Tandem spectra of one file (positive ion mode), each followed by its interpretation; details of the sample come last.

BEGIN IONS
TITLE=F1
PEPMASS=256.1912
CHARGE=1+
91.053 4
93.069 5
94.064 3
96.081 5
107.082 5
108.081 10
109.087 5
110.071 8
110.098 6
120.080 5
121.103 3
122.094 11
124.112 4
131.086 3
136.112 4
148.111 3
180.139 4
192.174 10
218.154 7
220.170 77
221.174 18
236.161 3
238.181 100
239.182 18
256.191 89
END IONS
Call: Ion C14H26NO3+, likely [M+H]+ of C14H25NO3; structure open. Confidence 0.91. RT 1.8 min.
Peaks: 256.191 C14H26NO3+ (precursor); 238.181 C14H24NO2+ loss of H2O; 220.170 C14H22NO+ loss of 2 H2O; 192.174 C13H22N+ loss of CH2O2 + H2O; 120.080 C8H10N+; 110.098 C7H12N+; 108.081 C7H10N+; 96.081 C6H10N+

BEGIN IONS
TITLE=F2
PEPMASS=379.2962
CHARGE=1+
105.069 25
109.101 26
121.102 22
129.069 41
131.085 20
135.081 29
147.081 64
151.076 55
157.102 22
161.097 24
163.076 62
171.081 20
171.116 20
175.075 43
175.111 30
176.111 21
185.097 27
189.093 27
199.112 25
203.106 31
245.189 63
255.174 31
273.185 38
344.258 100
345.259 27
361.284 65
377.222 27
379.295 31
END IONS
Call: Best ion formula, uncertain: C22H39N2O3+. Confidence 0.54. RT 2.4 min.
Peaks: 379.295 C22H39N2O3+ (precursor); 361.284 C22H37N2O2+ loss of H2O; 344.258 C22H34NO2+ loss of H2O + NH3; 245.189 C17H25O+; 203.106 C13H15O2+; 199.112 C14H15O+; 185.097 C13H13O+; 175.111 C12H15O+; 175.075 C11H11O2+; 171.116 C13H15+; 171.081 C12H11O+; 163.076 C10H11O2+; 161.097 C11H13O+; 157.102 C12H13+; 151.076 C9H11O2+; 147.081 C10H11O+; 135.081 C9H11O+; 131.085 C10H11+; 129.069 C10H9+; 121.102 C9H13+; 109.101 C8H13+; 105.069 C8H9+

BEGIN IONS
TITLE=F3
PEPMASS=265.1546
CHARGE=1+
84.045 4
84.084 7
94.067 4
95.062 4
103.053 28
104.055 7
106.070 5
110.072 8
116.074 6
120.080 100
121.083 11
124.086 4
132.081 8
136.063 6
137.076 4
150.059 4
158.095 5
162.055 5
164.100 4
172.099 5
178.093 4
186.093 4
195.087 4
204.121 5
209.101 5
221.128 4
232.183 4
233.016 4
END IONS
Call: Ion C14H21N2O3+, likely [M+H]+ of C14H20N2O3; structure open. Likely class: Carboxylic acids and derivatives. Confidence 0.94. RT 1.7 min.
Peaks: 221.128 C12H17N2O2+ loss of C2H4O; 162.055 C9H8NO2+; 158.095 C11H12N+; 132.081 C9H10N+; 120.080 C8H10N+; 103.053 C8H7+
Possible structures for C14H20N2O3 [M+H]+ (probability): 0.22 Phenylalanylvaline, CC(C)C(NC(=O)C(N)Cc1ccccc1)C(=O)O; 0.78 not listed

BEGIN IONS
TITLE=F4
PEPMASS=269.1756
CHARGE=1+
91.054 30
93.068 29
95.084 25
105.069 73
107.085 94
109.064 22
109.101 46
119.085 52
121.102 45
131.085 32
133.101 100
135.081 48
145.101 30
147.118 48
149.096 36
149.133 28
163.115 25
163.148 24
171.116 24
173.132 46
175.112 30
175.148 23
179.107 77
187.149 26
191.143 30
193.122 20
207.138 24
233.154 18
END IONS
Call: Level 3: related to the [M+H]+ ion of artemisinin, CC1CCC2C(C)C(=O)OC3OC4(C)CCC1C32OO4, with +H2 -O (-13.9793 Da). 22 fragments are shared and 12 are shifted. Likely C15H24O4, observed as [M+H]+. The link is tentative. RT 1.9 min.
Peaks: 233.154 C15H21O2+ loss of 2 H2O; 193.122 C12H17O2+ loss of C3H8O2; 191.143 C13H19O+ loss of C2H6O3; 187.149 C14H19+ loss of CH6O4; 179.107 C11H15O2+ loss of C4H10O2; 175.112 C12H15O+ loss of C3H10O3; 173.132 C13H17+ loss of C2H8O4; 163.148 C12H19+; 149.133 C11H17+; 149.096 C10H13O+; 147.118 C11H15+; 145.101 C11H13+; 135.081 C9H11O+; 133.101 C10H13+; 131.085 C10H11+; 121.102 C9H13+; 119.085 C9H11+; 109.101 C8H13+; 109.064 C7H9O+; 107.085 C8H11+; 105.069 C8H9+; 91.054 C7H7+

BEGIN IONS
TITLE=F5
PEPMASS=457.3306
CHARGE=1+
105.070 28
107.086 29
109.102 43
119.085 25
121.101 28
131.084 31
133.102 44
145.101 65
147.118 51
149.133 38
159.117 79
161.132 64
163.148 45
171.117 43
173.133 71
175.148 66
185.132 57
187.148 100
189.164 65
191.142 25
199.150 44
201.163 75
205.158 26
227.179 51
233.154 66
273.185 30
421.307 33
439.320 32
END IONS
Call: Level 3: related to the [M+H-2H2O]+ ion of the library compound, CC(CCC(=O)O)C1CCC2C3C(O)C(C)C4CC(O)CCC4(C)C3CC(O)C12C, with +C4H6O (+70.0419 Da). (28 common, 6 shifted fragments) That gives C29H45O4+. The formula is firmer than the structure. RT 2.7 min.
Peaks: 439.320 C29H43O3+ loss of H2O; 227.179 C17H23+; 205.158 C14H21O+; 201.163 C15H21+; 199.150 C15H19+; 191.142 C13H19O+; 189.164 C14H21+; 187.148 C14H19+; 185.132 C14H17+; 175.148 C13H19+; 173.133 C13H17+; 171.117 C13H15+; 161.132 C12H17+; 159.117 C12H15+; 149.133 C11H17+; 147.118 C11H15+; 145.101 C11H13+; 133.102 C10H13+; 131.084 C10H11+; 121.101 C9H13+; 119.085 C9H11+; 109.102 C8H13+; 107.086 C8H11+; 105.070 C8H9+

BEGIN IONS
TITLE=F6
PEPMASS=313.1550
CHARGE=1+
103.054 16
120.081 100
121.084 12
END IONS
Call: The ion is C18H21N2O3+. Likely class: Carboxylic acids and derivatives. Confidence 1.00. RT 2.0 min.
Peaks: 120.081 C8H10N+; 103.054 C8H7+

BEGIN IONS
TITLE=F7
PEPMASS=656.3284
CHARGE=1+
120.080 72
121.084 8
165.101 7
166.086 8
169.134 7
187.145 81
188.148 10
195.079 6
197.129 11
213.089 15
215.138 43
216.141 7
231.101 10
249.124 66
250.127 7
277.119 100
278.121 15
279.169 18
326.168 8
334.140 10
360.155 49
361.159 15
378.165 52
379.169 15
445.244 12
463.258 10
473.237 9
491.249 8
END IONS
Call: Ion C33H46N5O9+, likely [M+H]+ of C33H45N5O9; structure open. Likely class: Carboxylic acids and derivatives. Confidence 0.99. RT 2.1 min.
Peaks: 491.249 C24H35N4O7+; 473.237 C24H33N4O6+; 360.155 C18H22N3O5+; 334.140 C16H20N3O5+; 326.168 C10H24N5O7+; 277.119 C14H17N2O4+; 249.124 C13H17N2O3+; 231.101 C14H15O3+; 215.138 C10H19N2O3+; 213.089 C12H11N3O+•; 197.129 C10H17N2O2+; 187.145 C9H19N2O2+; 169.134 C9H17N2O+; 166.086 C9H12NO2+; 120.080 C8H10N+
Possible structures for C33H45N5O9 [M+H]+ (probability): 0.12 CCC(C)C(NC(=O)C(NC(=O)C(CCC(=O)O)NC(=O)C(N)Cc1ccccc1)C(C)O)C(=O)NC(Cc1ccccc1)C(=O)O (in silico); 0.07 CC(C)CC(NC(=O)C(NC(=O)C(CCC(=O)O)NC(=O)C(N)Cc1ccccc1)C(C)O)C(=O)NC(Cc1ccccc1)C(=O)O (in silico); 0.81 not listed

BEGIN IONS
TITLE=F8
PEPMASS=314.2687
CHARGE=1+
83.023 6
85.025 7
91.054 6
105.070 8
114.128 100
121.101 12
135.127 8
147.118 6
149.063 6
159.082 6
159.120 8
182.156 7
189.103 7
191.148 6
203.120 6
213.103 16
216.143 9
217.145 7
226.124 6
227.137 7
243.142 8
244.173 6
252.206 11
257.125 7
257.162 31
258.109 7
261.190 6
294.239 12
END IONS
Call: The ion is C18H36NO3+. Confidence 0.98. RT 2.4 min.
Peaks: 121.101 C9H13+; 114.128 C7H16N+; 105.070 C8H9+; 91.054 C7H7+

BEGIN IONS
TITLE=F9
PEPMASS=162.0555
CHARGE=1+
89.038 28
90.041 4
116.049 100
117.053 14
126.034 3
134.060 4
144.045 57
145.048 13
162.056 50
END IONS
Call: Ion C9H8NO2+, likely [M+H]+ of C9H7NO2; structure open. Likely class: Quinolines and derivatives. Confidence 0.98. RT 1.9 min.
Peaks: 162.056 C9H8NO2+ (precursor); 144.045 C9H6NO+ loss of H2O; 134.060 C8H8NO+ loss of CO; 116.049 C8H6N+ loss of CH2O2; 89.038 C7H5+ loss of C2H3NO2

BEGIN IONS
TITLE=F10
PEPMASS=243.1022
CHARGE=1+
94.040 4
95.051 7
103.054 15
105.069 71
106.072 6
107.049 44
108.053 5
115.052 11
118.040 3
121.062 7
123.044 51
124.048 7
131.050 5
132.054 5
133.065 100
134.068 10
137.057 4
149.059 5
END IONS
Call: Level 3: C15H14O3 | [M+H]+ | Equol or isomer | c1cc(C2COc3cc(O)ccc3C2)ccc1O. Compound class: Phenylpropanoids and polyketides / Isoflavonoids. RT 2.4 min.
Peaks: 149.059 C9H9O2+ loss of C6H6O; 133.065 C9H9O+; 123.044 C7H7O2+; 107.049 C7H7O+; 105.069 C8H9+; 103.054 C8H7+

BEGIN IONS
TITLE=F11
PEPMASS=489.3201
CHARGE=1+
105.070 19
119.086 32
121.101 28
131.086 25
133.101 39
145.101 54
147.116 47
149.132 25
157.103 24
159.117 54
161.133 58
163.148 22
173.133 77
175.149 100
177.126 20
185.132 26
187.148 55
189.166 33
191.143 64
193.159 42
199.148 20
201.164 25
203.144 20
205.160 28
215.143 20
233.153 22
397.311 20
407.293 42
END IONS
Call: Ion C29H45O6+, likely [M+H]+ of C29H44O6; structure open. Confidence 0.91. RT 2.5 min.
Peaks: 407.293 C28H39O2+ loss of CH6O4; 397.311 C27H41O2+ loss of C2H4O4; 233.153 C15H21O2+; 215.143 C15H19O+; 205.160 C14H21O+; 203.144 C14H19O+; 201.164 C15H21+; 199.148 C15H19+; 193.159 C13H21O+; 191.143 C13H19O+; 187.148 C14H19+; 185.132 C14H17+; 177.126 C12H17O+; 175.149 C13H19+; 173.133 C13H17+; 163.148 C12H19+; 161.133 C12H17+; 159.117 C12H15+; 149.132 C11H17+; 147.116 C11H15+; 145.101 C11H13+; 133.101 C10H13+; 131.086 C10H11+; 121.101 C9H13+; 119.086 C9H11+; 105.070 C8H9+
Possible structures for C29H44O6 [M+H]+ (probability): 0.16 CC1(C)CCC2(C(=O)O)CCC3=C(CCC4C3(C)CCC3C4(C)CC(O)C(O)C3(C)C(=O)O)C2C1; 0.84 not listed

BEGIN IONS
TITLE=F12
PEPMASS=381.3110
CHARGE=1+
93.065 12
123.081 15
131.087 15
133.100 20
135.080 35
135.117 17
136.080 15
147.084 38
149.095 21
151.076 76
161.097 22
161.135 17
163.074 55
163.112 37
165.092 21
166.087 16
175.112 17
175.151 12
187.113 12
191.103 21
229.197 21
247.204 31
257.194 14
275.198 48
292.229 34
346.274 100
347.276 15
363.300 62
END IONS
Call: Best ion formula, uncertain: C22H41N2O3+. Confidence 0.55. RT 2.6 min.
Peaks: 363.300 C22H39N2O2+ loss of H2O; 346.274 C22H36NO2+ loss of H2O + NH3; 292.229 C18H30NO2+ loss of C4H11NO; 247.204 C17H27O+; 187.113 C13H15O+; 175.112 C12H15O+; 166.087 C9H12NO2+; 163.112 C11H15O+; 163.074 C10H11O2+; 161.097 C11H13O+; 151.076 C9H11O2+; 149.095 C10H13O+; 135.117 C10H15+; 135.080 C9H11O+; 123.081 C8H11O+; 93.065 C2H9N2O2+

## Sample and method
Sample origin: Mus musculus
Instrument: impact
Material: feces
Genotype: ApoE knockout
Dataset: ApoE-Knockout Mice Hypoxia Antibiotics
Keywords: Fecal, Mouse, Hypoxia
Repository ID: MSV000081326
